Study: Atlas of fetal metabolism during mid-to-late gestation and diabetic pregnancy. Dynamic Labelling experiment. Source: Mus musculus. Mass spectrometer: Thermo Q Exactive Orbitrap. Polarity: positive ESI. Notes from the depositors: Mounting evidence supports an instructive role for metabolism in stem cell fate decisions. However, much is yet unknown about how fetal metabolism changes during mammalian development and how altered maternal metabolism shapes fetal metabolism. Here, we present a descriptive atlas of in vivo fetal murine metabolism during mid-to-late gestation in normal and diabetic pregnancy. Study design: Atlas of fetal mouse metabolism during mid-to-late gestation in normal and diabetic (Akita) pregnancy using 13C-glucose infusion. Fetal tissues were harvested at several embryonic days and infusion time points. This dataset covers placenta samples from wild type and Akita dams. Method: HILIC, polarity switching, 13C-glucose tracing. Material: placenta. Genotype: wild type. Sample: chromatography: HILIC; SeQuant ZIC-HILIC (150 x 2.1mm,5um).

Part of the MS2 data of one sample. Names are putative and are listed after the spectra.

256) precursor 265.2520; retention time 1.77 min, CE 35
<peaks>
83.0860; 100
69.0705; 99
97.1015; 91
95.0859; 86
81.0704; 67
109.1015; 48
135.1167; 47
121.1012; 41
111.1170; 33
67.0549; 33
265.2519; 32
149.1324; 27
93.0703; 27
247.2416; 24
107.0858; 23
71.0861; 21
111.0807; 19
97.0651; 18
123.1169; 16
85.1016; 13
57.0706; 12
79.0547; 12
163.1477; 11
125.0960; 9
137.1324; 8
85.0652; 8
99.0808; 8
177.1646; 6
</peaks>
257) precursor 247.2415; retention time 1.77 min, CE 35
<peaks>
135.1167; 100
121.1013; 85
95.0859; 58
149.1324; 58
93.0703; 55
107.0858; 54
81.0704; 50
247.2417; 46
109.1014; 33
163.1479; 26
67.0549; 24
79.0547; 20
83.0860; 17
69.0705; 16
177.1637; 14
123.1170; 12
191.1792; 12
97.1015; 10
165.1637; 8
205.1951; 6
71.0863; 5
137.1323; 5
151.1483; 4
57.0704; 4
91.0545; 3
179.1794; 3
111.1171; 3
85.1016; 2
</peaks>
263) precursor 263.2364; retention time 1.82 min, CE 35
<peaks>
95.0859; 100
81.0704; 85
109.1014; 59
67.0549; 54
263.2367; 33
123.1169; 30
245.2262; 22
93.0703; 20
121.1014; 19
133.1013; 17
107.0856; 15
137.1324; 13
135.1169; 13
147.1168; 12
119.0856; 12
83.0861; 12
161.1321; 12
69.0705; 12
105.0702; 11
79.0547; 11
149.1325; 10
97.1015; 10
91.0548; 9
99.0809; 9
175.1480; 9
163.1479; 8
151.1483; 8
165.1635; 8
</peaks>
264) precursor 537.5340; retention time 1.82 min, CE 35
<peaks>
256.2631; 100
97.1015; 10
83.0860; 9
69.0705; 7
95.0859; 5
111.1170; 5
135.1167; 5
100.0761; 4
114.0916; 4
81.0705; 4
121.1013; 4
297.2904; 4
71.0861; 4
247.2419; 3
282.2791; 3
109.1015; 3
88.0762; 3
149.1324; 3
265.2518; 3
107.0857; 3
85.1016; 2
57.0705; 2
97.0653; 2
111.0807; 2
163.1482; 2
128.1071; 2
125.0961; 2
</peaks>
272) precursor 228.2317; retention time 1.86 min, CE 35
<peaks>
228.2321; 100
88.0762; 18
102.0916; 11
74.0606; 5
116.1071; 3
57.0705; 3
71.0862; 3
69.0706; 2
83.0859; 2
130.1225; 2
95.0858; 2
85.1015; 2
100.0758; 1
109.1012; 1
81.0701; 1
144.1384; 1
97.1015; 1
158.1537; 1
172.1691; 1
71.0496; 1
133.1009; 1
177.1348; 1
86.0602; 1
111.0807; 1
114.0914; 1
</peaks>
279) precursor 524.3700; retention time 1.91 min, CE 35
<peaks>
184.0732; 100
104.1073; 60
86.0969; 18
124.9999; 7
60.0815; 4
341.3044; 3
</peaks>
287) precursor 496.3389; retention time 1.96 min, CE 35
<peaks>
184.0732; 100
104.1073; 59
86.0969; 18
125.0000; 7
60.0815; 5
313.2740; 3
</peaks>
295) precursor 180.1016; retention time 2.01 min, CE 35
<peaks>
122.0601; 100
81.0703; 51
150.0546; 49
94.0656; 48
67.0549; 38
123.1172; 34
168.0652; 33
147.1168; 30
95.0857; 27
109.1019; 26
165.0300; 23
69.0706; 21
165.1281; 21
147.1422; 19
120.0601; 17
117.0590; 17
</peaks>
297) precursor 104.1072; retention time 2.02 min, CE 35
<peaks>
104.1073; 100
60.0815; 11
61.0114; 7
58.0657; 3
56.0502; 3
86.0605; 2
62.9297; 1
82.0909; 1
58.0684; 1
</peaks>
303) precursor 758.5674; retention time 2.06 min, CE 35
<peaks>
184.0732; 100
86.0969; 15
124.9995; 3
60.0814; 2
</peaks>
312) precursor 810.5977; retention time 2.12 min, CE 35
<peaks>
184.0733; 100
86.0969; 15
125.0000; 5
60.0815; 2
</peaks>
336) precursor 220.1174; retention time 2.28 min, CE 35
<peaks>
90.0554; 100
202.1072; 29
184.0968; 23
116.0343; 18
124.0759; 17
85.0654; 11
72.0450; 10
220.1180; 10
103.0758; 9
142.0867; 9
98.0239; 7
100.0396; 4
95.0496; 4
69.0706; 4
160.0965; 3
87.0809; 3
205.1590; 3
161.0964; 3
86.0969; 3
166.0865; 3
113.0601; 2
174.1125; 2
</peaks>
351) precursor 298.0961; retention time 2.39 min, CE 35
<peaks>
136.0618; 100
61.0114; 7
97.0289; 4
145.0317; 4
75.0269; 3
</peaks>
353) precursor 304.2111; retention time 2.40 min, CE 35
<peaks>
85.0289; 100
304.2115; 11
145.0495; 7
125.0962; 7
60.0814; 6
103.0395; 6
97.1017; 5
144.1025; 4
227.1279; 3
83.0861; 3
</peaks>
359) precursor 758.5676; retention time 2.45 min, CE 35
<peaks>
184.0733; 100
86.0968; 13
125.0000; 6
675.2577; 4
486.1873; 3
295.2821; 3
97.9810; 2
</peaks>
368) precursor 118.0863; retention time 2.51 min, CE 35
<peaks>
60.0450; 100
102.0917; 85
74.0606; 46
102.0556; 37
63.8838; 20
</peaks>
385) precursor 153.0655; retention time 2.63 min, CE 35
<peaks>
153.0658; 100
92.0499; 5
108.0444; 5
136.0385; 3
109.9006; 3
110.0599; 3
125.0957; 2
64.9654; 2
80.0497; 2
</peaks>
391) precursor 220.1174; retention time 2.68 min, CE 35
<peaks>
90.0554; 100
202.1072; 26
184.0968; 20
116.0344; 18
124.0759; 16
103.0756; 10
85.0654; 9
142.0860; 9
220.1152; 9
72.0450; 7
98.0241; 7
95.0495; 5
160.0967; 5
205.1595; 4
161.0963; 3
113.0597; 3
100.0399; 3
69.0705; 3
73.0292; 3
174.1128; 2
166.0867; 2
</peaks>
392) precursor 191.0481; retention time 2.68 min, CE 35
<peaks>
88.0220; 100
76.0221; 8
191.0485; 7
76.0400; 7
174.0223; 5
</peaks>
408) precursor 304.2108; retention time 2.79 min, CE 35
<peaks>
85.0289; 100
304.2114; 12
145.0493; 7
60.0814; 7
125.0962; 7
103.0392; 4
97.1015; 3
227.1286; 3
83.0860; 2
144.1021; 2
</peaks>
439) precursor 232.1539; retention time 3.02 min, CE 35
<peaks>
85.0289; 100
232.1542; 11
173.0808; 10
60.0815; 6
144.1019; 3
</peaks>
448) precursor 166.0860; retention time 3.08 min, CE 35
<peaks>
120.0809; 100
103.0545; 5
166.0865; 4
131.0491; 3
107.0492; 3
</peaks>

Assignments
256 (265.2520): Composition C18H33O+; not identified further.
Peaks: 265.2519: C18H33O+ precursor; 247.2416: C18H31+ loss of H2O; 177.1646: C13H21+ loss of C5H12O; 163.1477: C12H19+ loss of C6H14O; 149.1324: C11H17+ loss of C7H16O; 137.1324: C10H17+ loss of C8H16O; 135.1167: C10H15+ loss of C8H18O; 125.0960: C8H13O+ loss of C10H20; 123.1169: C9H15+ loss of C9H18O; 121.1012: C9H13+ loss of C9H20O; 111.1170: C8H15+ loss of C10H18O; 111.0807: C7H11O+ loss of C11H22; 109.1015: C8H13+ loss of C10H20O; 107.0858: C8H11+ loss of C10H22O; 99.0808: C6H11O+ loss of C12H22; 97.1015: C7H13+ loss of C11H20O; 97.0651: C6H9O+ loss of C12H24; 95.0859: C7H11+ loss of C11H22O; 93.0703: C7H9+ loss of C11H24O; 85.1016: C6H13+ loss of C12H20O; 85.0652: C5H9O+ loss of C13H24; 83.0860: C6H11+ loss of C12H22O; 81.0704: C6H9+ loss of C12H24O; 79.0547: C6H7+ loss of C12H26O; 71.0861: C5H11+ loss of C13H22O; 69.0705: C5H9+ loss of C13H24O; 67.0549: C5H7+ loss of C13H26O; 57.0706: C4H9+
257 (247.2415): Composition C18H31+; not identified further.
Peaks: 247.2417: C18H31+ precursor; 205.1951: C15H25+ loss of C3H6; 191.1792: C14H23+ loss of C4H8; 177.1637: C13H21+ loss of C5H10; 165.1637: C12H21+ loss of C6H10; 163.1479: C12H19+ loss of C6H12; 151.1483: C11H19+ loss of C7H12; 149.1324: C11H17+ loss of C7H14; 137.1323: C10H17+ loss of C8H14; 135.1167: C10H15+ loss of C8H16; 123.1170: C9H15+ loss of C9H16; 121.1013: C9H13+ loss of C9H18; 109.1014: C8H13+ loss of C10H18; 107.0858: C8H11+ loss of C10H20; 97.1015: C7H13+ loss of C11H18; 95.0859: C7H11+ loss of C11H20; 93.0703: C7H9+ loss of C11H22; 83.0860: C6H11+ loss of C12H20; 81.0704: C6H9+ loss of C12H22; 79.0547: C6H7+ loss of C12H24; 71.0863: C5H11+ loss of C13H20; 69.0705: C5H9+ loss of C13H22; 67.0549: C5H7+ loss of C13H24
263 (263.2364): Composition C18H31O+; not identified further. Class: Fatty Acyls.
Peaks: 263.2367: C18H31O+ precursor; 245.2262: C18H29+ loss of H2O; 175.1480: C13H19+ loss of C5H12O; 165.1635: C12H21+ loss of C6H10O; 163.1479: C12H19+ loss of C6H12O; 161.1321: C12H17+ loss of C6H14O; 151.1483: C11H19+ loss of C7H12O; 149.1325: C11H17+ loss of C7H14O; 147.1168: C11H15+ loss of C7H16O; 137.1324: C10H17+ loss of C8H14O; 135.1169: C10H15+ loss of C8H16O; 133.1013: C10H13+ loss of C8H18O; 123.1169: C9H15+ loss of C9H16O; 121.1014: C9H13+ loss of C9H18O; 119.0856: C9H11+ loss of C9H20O; 109.1014: C8H13+ loss of C10H18O; 107.0856: C8H11+ loss of C10H20O; 105.0702: C8H9+ loss of C10H22O; 99.0809: C6H11O+ loss of C12H20; 97.1015: C7H13+ loss of C11H18O; 95.0859: C7H11+ loss of C11H20O; 93.0703: C7H9+ loss of C11H22O; 91.0548: C7H7+ loss of C11H24O; 83.0861: C6H11+ loss of C12H20O; 81.0704: C6H9+ loss of C12H22O; 79.0547: C6H7+ loss of C12H24O; 69.0705: C5H9+ loss of C13H22O; 67.0549: C5H7+ loss of C13H24O
264 (537.5340): Composition C34H69N2O2+; not identified further. Class: Fatty Acyls.
Peaks: 256.2631: C16H34NO+; 135.1167: C10H15+; 111.1170: C8H15+; 100.0761: C5H10NO+; 97.1015: C7H13+; 95.0859: C7H11+; 83.0860: C6H11+; 69.0705: C5H9+
272 (228.2317): [M+H]+ of C14H29NO: Tetradecanamide, CCCCCCCCCCCCCC(N)=O, or an isomer much like it. Class: Fatty Acyls.
Candidates for C14H29NO [M+H]+, with the chance of each: 0.92 Tetradecanamide, CCCCCCCCCCCCCC(N)=O; 0.08 something else
Peaks: 228.2321: C14H30NO+ precursor; 172.1691: C10H22NO+ loss of C4H8; 158.1537: C9H20NO+ loss of C5H10; 144.1384: C8H18NO+ loss of C6H12; 130.1225: C7H16NO+ loss of C7H14; 116.1071: C6H14NO+ loss of C8H16; 109.1012: C8H13+ loss of C6H17NO; 102.0916: C5H12NO+ loss of C9H18; 100.0758: C5H10NO+ loss of C9H20; 97.1015: C7H13+ loss of C7H17NO; 95.0858: C7H11+ loss of C7H19NO; 88.0762: C4H10NO+ loss of C10H20; 85.1015: C6H13+ loss of C8H17NO; 83.0859: C6H11+ loss of C8H19NO; 81.0701: C6H9+ loss of C8H21NO; 74.0606: C3H8NO+ loss of C11H22; 71.0862: C5H11+ loss of C9H19NO; 71.0496: C4H7O+ loss of C10H23N; 69.0706: C5H9+ loss of C9H21NO; 57.0705: C4H9+ loss of C10H21NO
279 (524.3700): Fragments are those of a lysophosphatidylcholine. Mass fits LPC 18:0, C26H54NO7P, as [M+H]+.
Peaks: 184.0732: C5H15NO4P+; 124.9999: C2H6O4P+; 104.1073: C5H14NO+; 86.0969: C5H12N+; 60.0815: C3H10N+
287 (496.3389): LPC 16:0, C24H50NO7P, [M+H]+; lysophosphatidylcholine by its class-specific fragments. Branching and the place of the chain on the backbone are not determined.
Peaks: 184.0732: C5H15NO4P+; 125.0000: C2H6O4P+; 104.1073: C5H14NO+; 86.0969: C5H12N+; 60.0815: C3H10N+
295 (180.1016): Composition C10H14NO2+; not identified further.
Peaks: 150.0546: C8H8NO2+ loss of C2H6; 122.0601: C7H8NO+ loss of C3H6O; 109.1019: C8H13+ loss of C2HNO2; 95.0857: C7H11+ loss of C3H3NO2; 94.0656: C6H8N+ loss of C4H6O2; 81.0703: C6H9+ loss of C4H5NO2; 69.0706: C5H9+ loss of C5H5NO2; 67.0549: C5H7+ loss of C5H7NO2
297 (104.1072): Composition C5H14NO+; not identified further. Class: Organonitrogen compounds. Possibly formed in the source.
Peaks: 104.1073: C5H14NO+ precursor; 60.0815: C3H10N+ loss of C2H4O; 58.0657: C3H8N+ loss of C2H6O; 56.0502: C3H6N+ loss of C2H8O
303 (758.5674): Lipid PC 34:2 (C42H80NO8P, [M+H]+); chains and positions are not fixed.
Peaks: 184.0732: C5H15NO4P+; 86.0969: C5H12N+
312 (810.5977): phosphatidylcholine; PC 38:4; C46H84NO8P; [M+H]+. Sum composition; the individual chains are not resolved.
Peaks: 184.0733: C5H15NO4P+; 125.0000: C2H6O4P+; 86.0969: C5H12N+
336 (220.1174): Level 2: pantothenic acid | C9H17NO5 | [M+H]+ | CC(C)(CO)C(O)C(=O)NCCC(=O)O No standard was run, so an isomer is possible.
Peaks: 220.1180: C9H18NO5+ precursor; 202.1072: C9H16NO4+ loss of H2O; 184.0968: C9H14NO3+ loss of 2 H2O; 174.1125: C8H16NO3+ loss of CH2O2; 166.0865: C9H12NO2+ loss of 3 H2O; 160.0965: C7H14NO3+ (piece *CNC(=O)C(O)C(C)(C)CO); 142.0867: C7H12NO2+ loss of C2H6O3; 124.0759: C7H10NO+ loss of C2H8O4; 116.0343: C4H6NO3+ (piece *C(=O)NCCC(=O)O); 113.0601: C6H9O2+ loss of C3H9NO3; 103.0758: C5H11O2+ (piece *C(O)C(C)(C)CO); 100.0396: C4H6NO2+ loss of C5H12O3; 98.0239: C4H4NO2+ loss of C5H14O3; 95.0496: C6H7O+ loss of C3H11NO4; 90.0554: C3H8NO2+ loss of C6H10O3; 87.0809: C5H11O+ loss of C4H7NO4; 86.0969: C5H12N+ loss of C4H6O5; 85.0654: C5H9O+ loss of C4H9NO4; 72.0450: C3H6NO+ loss of C6H12O4; 69.0706: C5H9+ loss of C4H9NO5
351 (298.0961): 5'-methylthioadenosine, C11H15N5O3S, [M+H]+, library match (level 2). SMILES CSCC1OC(n2cnc3c(N)ncnc32)C(O)C1O.
Peaks: 145.0317: C6H9O2S+ loss of C5H7N5O; 136.0618: C5H6N5+ protonated adenine; 97.0289: C5H5O2+; 75.0269: C3H7S+; 61.0114: C2H5S+
353 (304.2111): [M+H]+ of CAR 8:0;O, C15H29NO5 (rule-based lipid annotation). The places of the oxygens and of any double bond are not determined.
Peaks: 304.2115: C15H30NO5+ precursor; 145.0495: C6H9O4+ loss of C9H21NO; 144.1025: C7H14NO2+ loss of C8H16O3; 125.0962: C8H13O+ loss of C7H17NO4; 103.0395: C4H7O3+; 97.1017: C7H13+; 85.0289: C4H5O2+; 60.0814: C3H10N+
359 (758.5676): phosphatidylcholine; PC 34:2; C42H80NO8P; [M+H]+. Only the total of carbons and double bonds is known.
Peaks: 184.0733: C5H15NO4P+; 125.0000: C2H6O4P+; 86.0968: C5H12N+
368 (118.0863): Composition C5H12NO2+; not identified further.
Peaks: 102.0556: C4H8NO2+ loss of CH4; 74.0606: C3H8NO+ loss of C2H4O; 60.0450: C2H6NO+ loss of C3H6O
385 (153.0655): Likely formula C7H8N2O2 ([M+H]+, ion C7H9N2O2+).
Candidates for C7H8N2O2 [M+H]+, with the chance of each: 0.06 3,4-Diaminobenzoic acid, Nc1ccc(C(=O)O)cc1N; 0.05 5-amino-2-hydroxybenzamide, NC(=O)c1cc(N)ccc1O; 0.89 something else
Peaks: 153.0658: C7H9N2O2+ precursor; 136.0385: C7H6NO2+ loss of NH3; 110.0599: C6H8NO+ loss of HNCO; 108.0444: C6H6NO+ loss of CH3NO; 92.0499: C6H6N+ loss of CH3NO2; 80.0497: C5H6N+ loss of C2H3NO2
391 (220.1174): [M+H]+, C9H17NO5, CC(C)(CO)C(O)C(=O)NCCC(=O)O, pantothenic acid [level 2].
Peaks: 202.1072: C9H16NO4+ loss of H2O; 184.0968: C9H14NO3+ loss of 2 H2O; 174.1128: C8H16NO3+ loss of CH2O2; 166.0867: C9H12NO2+ loss of 3 H2O; 160.0967: C7H14NO3+ (piece *CNC(=O)C(O)C(C)(C)CO); 142.0860: C7H12NO2+ loss of C2H6O3; 124.0759: C7H10NO+ loss of C2H8O4; 116.0344: C4H6NO3+ (piece *C(=O)NCCC(=O)O); 113.0597: C6H9O2+ loss of C3H9NO3; 103.0756: C5H11O2+ (piece *C(O)C(C)(C)CO); 100.0399: C4H6NO2+ loss of C5H12O3; 98.0241: C4H4NO2+ loss of C5H14O3; 95.0495: C6H7O+ loss of C3H11NO4; 90.0554: C3H8NO2+ loss of C6H10O3; 85.0654: C5H9O+ loss of C4H9NO4; 73.0292: C3H5O2+ loss of C6H13NO3; 72.0450: C3H6NO+ loss of C6H12O4; 69.0705: C5H9+ loss of C4H9NO5
392 (191.0481): Likely formula C6H10N2O3S ([M+H]+, ion C6H11N2O3S+).
Candidates for C6H10N2O3S [M+H]+, with the chance of each: 0.19 2-[[(4R)-1,3-thiazolidine-4-carbonyl]amino]acetic acid, O=C(O)CNC(=O)C1CSCN1 (in silico); 0.81 something else
Peaks: 191.0485: C6H11N2O3S+ precursor; 174.0223: C6H8NO3S+ loss of NH3; 88.0220: C3H6NS+ loss of C3H5NO3; 76.0400: C2H6NO2+ loss of C4H5NOS; 76.0221: C2H6NS+ loss of C4H5NO3
408 (304.2108): Lipid: CAR 8:0;O (C15H29NO5, [M+H]+).
Peaks: 304.2114: C15H30NO5+ precursor; 145.0493: C6H9O4+ loss of C9H21NO; 125.0962: C8H13O+ loss of C7H17NO4; 103.0392: C4H7O3+; 85.0289: C4H5O2+; 60.0814: C3H10N+
439 (232.1539): [M]+ of CAR 4:0, C11H22NO4; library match, given at the level the spectrum supports.
Peaks: 232.1542: C11H22NO4+ precursor; 173.0808: C8H13O4+ loss of C3H9N; 144.1019: C7H14NO2+ loss of C4H8O2; 85.0289: C4H5O2+ loss of C7H17NO2; 60.0815: C3H10N+ loss of C8H12O4
448 (166.0860): Neutral formula C9H11NO2 ([M+H]+); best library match Phenylalanine, SMILES NC(Cc1ccccc1)C(=O)O.
Peaks: 166.0865: C9H12NO2+ precursor; 131.0491: C9H7O+ loss of H2O + NH3; 120.0809: C8H10N+ loss of CH2O2; 107.0492: C7H7O+ loss of C2H5NO; 103.0545: C8H7+ loss of CH5NO2
